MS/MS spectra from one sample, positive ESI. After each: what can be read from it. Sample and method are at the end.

Scan(spectrum=1, prec_mz=130.1103, z="1+", MZ=[68.025, 71.061, 85.051, 96.056], RelativeIntensity=[0.45, 1.00, 0.13, 0.04], label=["", "C3H7N2+ (loss of CH5N3)", "", ""])
Call: Ion C4H12N5+, likely [M+H]+ of C4H11N5; structure open. Class: Organonitrogen compounds. Elutes at 0.2 min.

Scan(spectrum=2, prec_mz=286.1619, z="1+", MZ=[81.034, 82.066, 95.051, 110.097, 113.081, 125.006, 126.009, 127.003, 138.092, 145.044, 147.059, 148.061, 149.054, 153.039], RelativeIntensity=[0.25, 0.05, 0.05, 0.23, 0.05, 1.00, 0.05, 0.05, 0.07, 0.11, 0.80, 0.05, 0.04, 0.05], label=["C5H5O+", "C5H8N+", "", "C7H12N+", "", "C6H5OS+", "", "", "C8H12NO+", "C5H9N2OS+", "C5H11N2OS+", "", "", ""])
Call: Ion C13H24N3O2S+, likely [M+H]+ of C13H23N3O2S; structure open. Elutes at 0.3 min.
Possible structures for C13H23N3O2S [M+H]+ (probability): 8% CNC(C=O)NCCSCc1ccc(CN(C)C)o1; 6% CN(C)Cc1ccc(CSCCNC(=O)N(C)C)o1 (in silico); 86% other

Scan(spectrum=3, prec_mz=138.0932, z="1+", MZ=[65.040, 77.039, 78.045, 91.055, 92.058, 93.070, 94.042, 95.050, 102.048, 103.055, 105.044, 121.067], RelativeIntensity=[0.12, 1.00, 0.13, 0.71, 0.09, 0.05, 0.18, 0.29, 0.13, 0.40, 0.29, 0.11], label=["C5H5+ (loss of C3H7NO)", "C6H5+ (loss of C2H7NO)", "", "C7H7+ (loss of CH5NO)", "", "C7H9+ (loss of CH3NO)", "", "C6H7O+ (loss of C2H5N)", "", "C8H7+ (loss of H2O + NH3)", "", ""])
Call: Composition C8H12NO+; not identified further. Elutes at 0.3 min.

Scan(spectrum=4, prec_mz=310.1595, z="1+", MZ=[183.068, 184.076, 185.084, 186.092, 187.096, 198.093, 200.107, 201.111, 228.101, 310.156], RelativeIntensity=[0.04, 0.05, 0.10, 1.00, 0.14, 0.11, 0.74, 0.08, 0.04, 0.08], label=["", "C12H10NO+", "", "C12H12NO+", "", "", "C13H14NO+", "", "C14H14NO2+ (loss of C4H6N2)", "C18H20N3O2+ (precursor)"])
Call: Ion C18H20N3O2+, likely [M+H]+ of C18H19N3O2; structure open. Elutes at 2.7 min.
Possible structures for C18H19N3O2 [M+H]+ (probability): 27% Cc1nccn1CC1CCc2c(c3cccc(O)c3n2C)C1=O; 13% Cc1nccn1CC1CCc2c(c3ccc(O)cc3n2C)C1=O; 10% Cc1nccn1CC1CCc2c(c3cc(O)ccc3n2C)C1=O; 50% other

Scan(spectrum=5, prec_mz=492.2506, z="1+", MZ=[72.081, 84.081, 86.098, 130.065, 132.080, 136.075, 139.087, 146.058, 159.112, 160.116, 187.107, 188.071, 189.075, 205.098, 206.099, 229.056, 245.091, 260.138, 288.133, 306.143, 307.144, 308.148], RelativeIntensity=[0.11, 0.08, 0.07, 0.07, 0.10, 0.07, 0.06, 0.06, 1.00, 0.07, 0.35, 0.74, 0.10, 0.63, 0.09, 0.06, 0.11, 0.12, 0.07, 0.56, 0.07, 0.09], label=["C4H10N+", "C5H10N+", "", "C9H8N+", "C9H10N+", "C8H10NO+", "C7H11N2O+", "C9H8NO+", "C7H15N2O2+", "", "C8H15N2O3+", "C11H10NO2+", "", "", "", "C7H9N4O5+", "C13H13N2O3+", "C14H18N3O2+", "C15H18N3O3+", "C15H20N3O4+", "", ""])
Call: Ion C23H34N5O7+, likely [M+H]+ of C23H33N5O7; structure open. Elutes at 3.1 min.
Possible structures for C23H33N5O7 [M+H]+ (probability): 21% CC(C)C(NC(=O)C(N)CO)C(=O)NC(C(=O)NC(Cc1c[nH]c2ccccc12)C(=O)O)C(C)O (in silico); 79% other

Scan(spectrum=6, prec_mz=591.3654, z="1+", MZ=[70.070, 86.098, 87.045, 89.060, 90.067, 113.062, 131.071, 133.085, 155.071, 164.080, 175.103, 177.112, 190.096, 212.097, 314.146, 325.104, 343.131, 371.169, 379.066, 415.151, 503.238], RelativeIntensity=[0.04, 0.05, 0.12, 0.88, 0.06, 0.04, 0.13, 1.00, 0.06, 0.04, 0.06, 0.30, 0.05, 0.04, 0.05, 0.04, 0.05, 0.04, 0.06, 0.05, 0.04], label=["", "", "C4H7O2+", "C4H9O2+ from *CCOCCO", "", "", "C6H11O3+", "C6H13O3+ from *CCOCCOCCO", "C8H11O3+", "", "", "C8H17O4+ from *CCOCCOCCOCCO", "", "", "", "", "", "", "", "", ""])
Call: [M+H]+ of C26H54O14: HO-PEG13-OH, OCCOCCOCCOCCOCCOCCOCCOCCOCCOCCOCCOCCOCCO. Elutes at 3.4 min.
Possible structures for C26H54O14 [M+H]+ (probability): 92% HO-PEG13-OH, OCCOCCOCCOCCOCCOCCOCCOCCOCCOCCOCCOCCOCCO; 8% other

Scan(spectrum=7, prec_mz=256.1733, z="1+", MZ=[152.062, 153.066, 165.070, 166.077, 167.086, 168.089], RelativeIntensity=[0.52, 0.06, 0.48, 0.21, 1.00, 0.12], label=["", "", "", "", "C13H11+ (loss of C4H11NO)", ""])
Call: Composition C17H22NO+; not identified further. Elutes at 4.0 min.

Scan(spectrum=8, prec_mz=605.3046, z="1+", MZ=[124.076, 148.077, 166.086, 167.088, 180.102, 273.160, 285.124, 291.171, 299.138, 300.147, 301.155, 302.158, 303.171, 452.220, 453.225, 462.204, 463.204, 480.213, 481.218, 482.224, 587.286, 588.293], RelativeIntensity=[0.10, 0.19, 1.00, 0.11, 0.42, 0.11, 0.10, 0.38, 0.53, 0.20, 0.41, 0.11, 0.21, 0.44, 0.23, 0.28, 0.12, 0.85, 0.52, 0.26, 0.47, 0.23], label=["C7H10NO+", "C9H10NO+", "C9H12NO2+", "", "C10H14NO2+", "", "", "", "", "C20H18N3+", "", "", "", "", "", "", "", "", "C28H33O7+", "", "C33H39N4O6+ (loss of H2O)", ""])
Call: Ion C33H41N4O7+, likely [M+H]+ of C33H40N4O7; structure open. Elutes at 4.7 min.

Scan(spectrum=9, prec_mz=355.2679, z="1+", MZ=[93.070, 95.086, 107.086, 109.102, 119.085, 121.103, 131.085, 133.102, 135.118, 145.101, 146.105, 147.117, 149.132, 157.102, 173.132, 185.133, 199.148, 201.165, 213.163, 227.179, 309.258, 310.262], RelativeIntensity=[0.23, 0.17, 0.27, 0.20, 0.34, 0.17, 0.14, 0.26, 0.22, 1.00, 0.15, 0.35, 0.39, 0.18, 0.18, 0.12, 0.33, 0.20, 0.22, 0.22, 0.68, 0.17], label=["C7H9+", "C7H11+", "C8H11+", "C8H13+", "C9H11+", "", "C10H11+", "C10H13+", "C10H15+", "C11H13+", "", "C11H15+", "C11H17+", "C12H13+", "C13H17+", "C14H17+", "C15H19+", "", "C16H21+", "C17H23+", "C23H33+ (loss of CH2O2)", ""])
Call: Composition C24H35O2+; not identified further. Possibly formed in the source. Elutes at 5.7 min.

Scan(spectrum=10, prec_mz=559.2670, z="1+", MZ=[250.105, 251.104, 276.117, 277.121, 280.145, 292.150, 293.154, 362.156, 363.160, 380.165, 381.171, 398.174, 422.212, 423.217, 440.223, 441.228, 442.228, 466.203], RelativeIntensity=[0.43, 0.06, 0.10, 0.04, 0.04, 0.32, 0.07, 0.13, 0.04, 0.17, 0.08, 0.06, 0.12, 0.04, 1.00, 0.29, 0.06, 0.21], label=["", "", "C19H15FN+", "", "", "", "", "C23H21FNO2+", "", "", "", "", "", "", "", "", "", ""])
Call: Ion C33H36FN2O5+, likely [M+H]+ of C33H35FN2O5; structure open. Elutes at 5.9 min.

Scan(spectrum=11, prec_mz=454.2983, z="1+", MZ=[67.054, 71.087, 72.083, 81.071, 85.102, 95.085, 109.101, 124.017, 155.013, 159.117, 239.241, 282.281, 283.280, 313.273, 314.276], RelativeIntensity=[0.05, 0.07, 0.05, 0.04, 0.08, 0.14, 0.08, 0.06, 0.14, 0.06, 0.08, 0.27, 0.05, 1.00, 0.30], label=["C5H7+", "", "", "", "C6H13+", "C7H11+", "C8H13+", "", "", "C12H15+", "", "", "", "C19H37O3+", ""])
Call: Composition C21H45NO7P+; not identified further. Elutes at 6.4 min.

Scan(spectrum=12, prec_mz=522.3623, z="1+", MZ=[86.097, 104.107, 125.000, 184.073, 185.078, 339.282, 522.355], RelativeIntensity=[0.08, 0.43, 0.13, 1.00, 0.06, 0.04, 0.07], label=["C5H12N+", "C5H14NO+", "C2H6O4P+", "", "", "", "C26H53NO7P+ (precursor)"])
Call: Composition C26H53NO7P+; not identified further. Elutes at 6.6 min.

Scan(spectrum=13, prec_mz=431.3209, z="1+", MZ=[93.068, 107.086, 109.102, 121.101, 131.086, 133.102, 145.101, 147.116, 148.121, 151.112, 157.100, 159.117, 173.133, 175.113, 211.151, 225.165, 253.195, 254.199, 255.211, 271.205, 272.210, 273.220], RelativeIntensity=[0.09, 0.15, 0.08, 0.16, 0.10, 0.15, 0.10, 0.19, 0.08, 0.08, 0.31, 0.32, 0.14, 0.08, 0.16, 0.15, 1.00, 0.25, 0.17, 0.72, 0.29, 0.10], label=["C7H9+", "C8H11+", "C8H13+", "C9H13+", "C10H11+", "C10H13+", "C11H13+", "C11H15+", "", "C10H15O+", "C12H13+", "C12H15+", "C13H17+", "C12H15O+", "", "C17H21+", "C19H25+", "", "C19H27+", "C19H27O+", "", "C19H29O+"])
Call: Ion C27H43O4+, likely [M+H]+ of C27H42O4; structure open. Class: Steroids and steroid derivatives. Elutes at 6.7 min.

Scan(spectrum=14, prec_mz=524.3762, z="1+", MZ=[86.095, 104.109, 124.996, 184.074, 185.077, 194.939, 341.311, 342.309, 455.317, 506.358], RelativeIntensity=[0.07, 0.16, 0.06, 1.00, 0.11, 0.05, 0.10, 0.05, 0.06, 0.05], label=["C5H12N+", "", "", "", "", "", "", "", "", "C26H53NO6P+ (loss of H2O)"])
Call: Composition C26H55NO7P+; not identified further. Elutes at 7.1 min.

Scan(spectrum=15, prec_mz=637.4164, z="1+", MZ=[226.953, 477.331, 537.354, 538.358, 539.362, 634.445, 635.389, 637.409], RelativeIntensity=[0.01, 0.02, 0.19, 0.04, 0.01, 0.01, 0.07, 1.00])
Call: Ion C37H58NaO7+, likely [M+Na]+ of C37H58O7; structure open. Elutes at 7.7 min.
Possible structures for C37H58O7 [M+Na]+ (probability): 11% CC=C(C)C(=O)OC1CC(C)(C)CC2C3=CCC4C5(C)CCC(O)C(C)(C)C5CCC4(C)C3(C)C(O)C(O)C12COC(C)=O; 6% CC=C(C)C(=O)OC1C(O)C2(COC(C)=O)C(O)CC3(C)C(=CCC4C5(C)CCC(O)C(C)(C)C5CCC43C)C2CC1(C)C; 5% CC=C(C)C(=O)OC1CC(C)(C)CC2C3=CCC4C5(C)CCC(O)C(C)(C)C5CCC4(C)C3(C)C(O)C(OC(C)=O)C12CO; 5% CC=C(C)C(=O)OC1CC(C)(C)CC2C3=CCC4C5(C)CCC(O)C(C)(C)C5CCC4(C)C3(C)C(OC(C)=O)C(O)C12CO; 73% other

Scan(spectrum=16, prec_mz=136.1142, z="1+", MZ=[64.927, 77.038, 79.055, 81.035, 91.053, 93.058, 95.050, 106.066, 107.070, 118.066, 120.081, 121.088, 122.091, 134.097, 136.112], RelativeIntensity=[0.12, 0.09, 0.21, 0.06, 0.05, 0.09, 0.08, 0.34, 0.07, 0.07, 0.98, 1.00, 0.09, 0.09, 0.19], label=["", "C6H5+ (loss of C3H9N)", "C6H7+ (loss of C3H7N)", "", "C7H7+ (loss of C2H7N)", "", "", "C7H8N+ (loss of C2H6)", "", "", "C8H10N+ (loss of CH4)", "", "", "", "C9H14N+ (precursor)"])
Call: Composition C9H14N+; not identified further. Elutes at 12.1 min.

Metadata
Source: Homo sapiens
Mass spectrometer: maXis
Study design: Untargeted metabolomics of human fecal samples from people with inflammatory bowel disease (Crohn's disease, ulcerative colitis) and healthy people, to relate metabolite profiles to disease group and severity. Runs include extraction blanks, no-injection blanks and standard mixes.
Preparation in this study: Fecal extracts analysed by C18 reversed-phase UHPLC coupled to a high-resolution Q-Exactive mass spectrometer.
Clinical group: Crohn's disease
Material: feces
Project: IBD Severity Part 2 Human Samples
